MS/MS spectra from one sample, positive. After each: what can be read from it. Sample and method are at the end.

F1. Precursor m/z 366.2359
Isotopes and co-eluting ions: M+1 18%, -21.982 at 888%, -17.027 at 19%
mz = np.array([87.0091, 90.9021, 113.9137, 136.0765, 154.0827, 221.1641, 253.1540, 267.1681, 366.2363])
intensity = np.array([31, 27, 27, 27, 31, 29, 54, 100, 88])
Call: Likely formula C17H33N3O4 ([M+Na]+, ion C17H33N3NaO4+). (p = 0.93). Observed at 1.4 min. Energy setting: 50.
Peak formulas, by exact mass: m/z 136.0765 C8H10NO+ | m/z 221.1641 C13H21N2O+ | m/z 253.1540 C13H21N2O3+ | m/z 267.1681 C12H24N2NaO3+ | m/z 366.2363 precursor

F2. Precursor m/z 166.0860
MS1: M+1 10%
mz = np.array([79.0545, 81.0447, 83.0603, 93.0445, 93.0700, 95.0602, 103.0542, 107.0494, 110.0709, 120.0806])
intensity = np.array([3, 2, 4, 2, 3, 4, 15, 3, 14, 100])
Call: The ion is C9H12NO2+. Likely class: Carboxylic acids and derivatives. May be an in-source fragment. (p = 1.00). Observed at 1.4 min. Energy setting: 50.
Peak formulas, by exact mass: m/z 103.0542 C8H7+ | m/z 120.0806 C8H10N+

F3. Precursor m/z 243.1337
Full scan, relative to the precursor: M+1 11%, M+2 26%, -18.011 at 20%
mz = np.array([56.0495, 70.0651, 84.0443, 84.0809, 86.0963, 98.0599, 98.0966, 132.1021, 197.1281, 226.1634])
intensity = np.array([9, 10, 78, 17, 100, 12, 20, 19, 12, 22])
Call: The ion is C11H19N2O4+. Likely class: Carboxylic acids and derivatives. (p = 1.00). Observed at 1.4 min. Energy setting: 50.
Peak formulas, by exact mass: m/z 56.0495 C3H6N+ | m/z 70.0651 C4H8N+ | m/z 84.0443 C4H6NO+ | m/z 84.0809 C5H10N+ | m/z 86.0963 C5H12N+ | m/z 98.0599 C5H8NO+ | m/z 98.0966 C6H12N+ | m/z 132.1021 C6H14NO2+ | m/z 197.1281 C10H17N2O2+

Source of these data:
Species: Escherichia coli
Instrument: Thermo Orbitrap Exploris 240
Time: 4 h
Dose: 4x MIC
Material: culture supernatant
Strain: clinical isolate
Project: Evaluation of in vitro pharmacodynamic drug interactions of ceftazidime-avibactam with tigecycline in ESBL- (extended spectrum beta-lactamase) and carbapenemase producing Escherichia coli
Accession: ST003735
